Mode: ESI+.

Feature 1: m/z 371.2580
95.086 (11, C7H11+), 145.101 (12, C11H13+), 157.101 (11, C12H13+), 159.117 (15, C12H15+), 197.133 (9, C15H17+), 211.148 (10, C16H19+), 335.237 (19, C24H31O+ loss of 2 H2O), 353.248 (68, C24H33O2+ loss of H2O), 354.251 (19), 371.258 (100, C24H35O3+ (precursor))
-> Ion formula C24H35O3+; adduct and structure open. May be an in-source fragment. Confidence 1.00. tR 3.7 min.

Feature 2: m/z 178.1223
58.066 (20, C3H8N+), 59.073 (2), 91.054 (10, C7H7+ loss of C4H9NO), 119.049 (46, C8H7O+ loss of C3H9N), 120.053 (4), 178.123 (100, C11H16NO+ (precursor))
-> Ion formula C11H16NO+; adduct and structure open. Class: Benzene and substituted derivatives. Confidence 1.00. tR 3.8 min.
Ranked candidates for C11H16NO [M]+: (3-formylphenyl)methyl-trimethylazanium, C[N+](C)(C)Cc1cccc(C=O)c1, p=0.34; (2-formylphenyl)methyl-trimethylazanium, C[N+](C)(C)Cc1ccccc1C=O, p=0.27; trimethyl(phenacyl)azanium, C[N+](C)(C)CC(=O)c1ccccc1, p=0.16; (4-formylphenyl)methyl-trimethylazanium, C[N+](C)(C)Cc1ccc(C=O)cc1, p=0.04; something else, p=0.19

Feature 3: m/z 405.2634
95.086 (15, C7H11+), 121.101 (14, C9H13+), 323.236 (17, C23H31O+ loss of CH6O4), 333.221 (39, C24H29O+ loss of H8O4), 351.232 (100, C24H31O2+ loss of 3 H2O), 352.236 (31), 369.243 (95, C24H33O3+ loss of 2 H2O), 370.246 (29), 387.253 (87, C24H35O4+ loss of H2O), 388.256 (28)
-> Likely formula C24H36O5 ([M+H]+, ion C24H37O5+). Class: Steroids and steroid derivatives. Confidence 0.84. tR 3.8 min.
Ranked candidates for C24H36O5 [M+H]+: 12alpha-hydroxy-3,7-diketocholanic acid, CC(CCC(=O)O)C1CCC2C3C(=O)CC4CC(=O)CCC4(C)C3CC(O)C12C, p=0.15; 3alpha,12alpha-Dihydroxy-6-oxo-5beta-chol-7-en-24-oic Acid, CC(CCC(=O)O)C1CCC2C3=CC(=O)C4CC(O)CCC4(C)C3CC(O)C21C, p=0.09; 6,7-diketolithocholic acid, CC(CCC(=O)O)C1CCC2C3C(=O)C(=O)C4CC(O)CCC4(C)C3CCC12C, p=0.04; 3alpha-Hydroxy-1,7-dioxo-5beta-cholan-24-oic Acid, CC(CCC(=O)O)C1CCC2C3C(=O)CC4CC(O)CC(=O)C4(C)C3CCC12C, p=0.04; 2beta,3beta-Dihydroxy-6-oxo-5alpha-chol-7-en-24-oic acid, CC(CCC(=O)O)C1CCC2C3=CC(=O)C4CC(O)C(O)CC4(C)C3CCC21C, p=0.03; something else, p=0.65

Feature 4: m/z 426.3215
81.070 (10, C6H9+), 95.085 (11, C7H11+), 147.117 (13, C11H15+), 159.117 (21, C12H15+), 161.133 (13, C12H17+), 337.252 (25, C24H33O+ loss of H11NO4), 355.263 (100, C24H35O2+ loss of H9NO3), 356.267 (29), 373.274 (33, C24H37O3+ loss of 2 H2O + NH3), 374.277 (10)
-> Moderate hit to cholic acid, CC(CCC(=O)O)C1CCC2C3C(O)CC4CC(O)CCC4(C)C3CC(O)C12C; C24H40O5 as [M+NH4]+. The formula is firmer than the structure. tR 3.9 min.

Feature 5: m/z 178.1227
58.066 (21, C3H8N+), 91.054 (11, C7H7+ loss of C4H9NO), 119.049 (46, C8H7O+ loss of C3H9N), 120.052 (4), 178.123 (100, C11H16NO+ (precursor))
-> Ion formula C11H16NO+; adduct and structure open. Confidence 1.00. tR 4.0 min.
Ranked candidates for C11H16NO [M]+: (3-formylphenyl)methyl-trimethylazanium, C[N+](C)(C)Cc1cccc(C=O)c1, p=0.34; (2-formylphenyl)methyl-trimethylazanium, C[N+](C)(C)Cc1ccccc1C=O, p=0.27; trimethyl(phenacyl)azanium, C[N+](C)(C)CC(=O)c1ccccc1, p=0.16; (4-formylphenyl)methyl-trimethylazanium, C[N+](C)(C)Cc1ccc(C=O)cc1, p=0.04; something else, p=0.19

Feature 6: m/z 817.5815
145.101 (8, C11H13+), 147.117 (9, C11H15+), 159.117 (26, C12H15+), 161.132 (11, C12H17+), 337.252 (20, C24H33O+), 355.263 (100, C24H35O2+), 356.266 (22), 373.274 (61, C24H37O3+), 374.277 (14), 391.284 (18, C24H39O4+)
-> Ion formula C48H81O10+; adduct and structure open. Confidence 1.00. tR 4.1 min.
Ranked candidates for C24H40O5 [2M+H]+: Muricholic acid, CC(CCC(=O)O)C1CCC2C3C(O)C(O)C4CC(O)CCC4(C)C3CCC12C, p=0.30; something else, p=0.70

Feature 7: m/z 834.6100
159.117 (5, C12H15+), 355.263 (100, C24H35O2+), 356.267 (18), 371.258 (10, C24H35O3+), 373.274 (77, C24H37O3+), 373.318 (4), 374.278 (18), 426.322 (15, C24H44NO5+), 427.327 (5), 429.261 (41)
-> Ion formula probably C48H84NO10+. Confidence 0.53. tR 4.1 min.

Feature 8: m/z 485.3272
95.085 (52, C7H11+), 159.117 (44, C12H15+), 173.132 (45, C13H17+), 175.148 (43, C13H19+), 187.148 (92, C14H19+), 189.164 (48, C14H21+), 191.179 (63, C14H23+), 205.159 (100, C14H21O+), 233.153 (42), 393.315 (47)
-> Level 3: related to the [M+H-H2O]+ ion of arjunic acid, CC1(C)CCC2(C(=O)O)CCC3(C)C(=CCC4C5(C)CC(O)C(O)C(C)(C)C5CCC43C)C2C1O, with +O -H2 (+13.9793 Da). Ion formula C30H45O5+. Most simply CH2 oxidized to a carbonyl, position undetermined. Treat the relationship as a lead only. tR 4.1 min.

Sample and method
Organism: Mus musculus
Instrument: Q Exactive
Preparation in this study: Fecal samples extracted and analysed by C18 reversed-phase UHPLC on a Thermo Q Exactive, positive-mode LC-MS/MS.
Time: day 4 of sleep disruption
Method: C18 RP UHPLC, Q Exactive, positive mode
Latitude and longitude as deposited: 42.06 N, 87.67 W
Medium: high-fat diet
Strain: C57BL/6N
Material: feces
Treatment: control (no sleep disruption)
Data set: ONR MouseStudy
